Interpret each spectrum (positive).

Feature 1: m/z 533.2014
57.0339|6.06 C3H5O+
73.0287|16.05 C3H5O2+
107.0491|8.48 C7H7O+
155.0702|4.77 C8H11O3+
167.0704|100.00 C9H11O3+
171.0805|6.95 C12H11O+
181.0860|8.48 C10H13O3+
187.0760|5.61 C12H11O2+
199.0761|11.21 C13H11O2+
205.0476|8.00
215.0708|5.47 C13H11O3+
217.0862|31.93 C13H13O3+
231.1019|29.17 C14H15O3+
383.1478|10.81 C22H23O6+
385.1637|6.76 C22H25O6+
Assignment: Composition C27H33O11+; not identified further. (p = 0.99). RT = 151 s

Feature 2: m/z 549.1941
79.0546|2.63 C6H7+
81.0337|3.80 C5H5O+
83.0495|4.61 C5H7O+
85.0286|4.27 C4H5O2+
86.8675|2.39
93.0702|2.20 C7H9+
95.0855|2.60 C7H11+
107.0857|2.92 C8H11+
109.0647|2.49 C7H9O+
123.0811|3.13
131.0856|2.41 C10H11+
151.0765|3.76
167.0710|4.22 C9H11O3+
185.0424|9.09 C6H10NaO5+
189.0524|34.77 C9H10NaO3+
189.1276|2.95 C13H17O+
190.0605|3.68 C9H11NaO3+•
191.0690|2.48
352.1115|2.70
353.1229|2.83 C17H21O8+
387.1422|24.33 C19H24NaO7+
549.1973|100.00 C25H34NaO12+ (precursor)
Assignment: Composition C25H34NaO12+; not identified further. (p = 0.90). RT = 151 s

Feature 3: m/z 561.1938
123.0440|2.25 C7H7O2+
185.0420|4.79 C6H10NaO5+
185.2012|2.20
189.0028|2.24 C6H5O7+
202.1058|2.25
247.0288|4.12 C5H11O11+
399.1414|23.03 C20H24NaO7+
445.2492|2.15
561.1912|100.00 C26H34NaO12+ (precursor)
Assignment: Ion C26H34NaO12+, likely [M+Na]+ of C26H34O12; structure open. (p = 0.95). RT = 152 s.
Structure candidates for C26H34O12 [M+Na]+, most likely first: Diosbulbinoside F, COC(=O)C1CC(O)CC2C1=C(OC1OC(CO)C(O)C(O)C1O)CC1C(=O)OC(c3ccoc3)CC12C: 27%; Olivil 4'-O-glucoside, COc1cc(C2OCC(O)(Cc3ccc(OC4OC(CO)C(O)C(O)C4O)c(OC)c3)C2CO)ccc1O: 5%; olivil 4-O-glucopyranoside, COc1cc(CC2(O)COC(c3ccc(OC4OC(CO)C(O)C(O)C4O)c(OC)c3)C2CO)ccc1O: 4%; none of these: 64%

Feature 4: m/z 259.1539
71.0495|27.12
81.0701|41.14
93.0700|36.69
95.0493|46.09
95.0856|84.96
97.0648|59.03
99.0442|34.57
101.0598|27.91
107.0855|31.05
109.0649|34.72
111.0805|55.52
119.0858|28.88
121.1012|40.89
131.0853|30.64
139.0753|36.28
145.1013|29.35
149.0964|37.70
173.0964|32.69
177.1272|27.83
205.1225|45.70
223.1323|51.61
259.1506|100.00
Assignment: Unassigned. RT = 151 s

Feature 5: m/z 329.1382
95.0493|16.31 C6H7O+
99.0442|12.41 C5H7O2+
107.0493|47.92 C7H7O+
109.0648|12.76 C7H9O+
121.0649|16.19 C8H9O+
123.0439|16.02 C7H7O2+
129.0698|13.37 C10H9+
137.0598|21.66 C8H9O2+
149.0598|15.44 C9H9O2+
149.0963|14.03 C10H13O+
153.0910|13.24 C9H13O2+
157.0650|12.35 C11H9O+
161.0599|14.66 C10H9O2+
162.0678|24.02 C10H10O2+•
163.0388|12.10 C9H7O3+
167.0341|21.61 C8H7O4+
167.0704|52.54 C9H11O3+
175.0754|100.00 C11H11O2+
181.0861|74.22 C10H13O3+
283.1237|14.42
297.0755|25.29
297.1122|13.16 C18H17O4+ loss of CH4O
Assignment: Composition C19H21O5+; not identified further. (p = 0.97). RT = 152 s

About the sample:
Instrument: Q Exactive
Sample: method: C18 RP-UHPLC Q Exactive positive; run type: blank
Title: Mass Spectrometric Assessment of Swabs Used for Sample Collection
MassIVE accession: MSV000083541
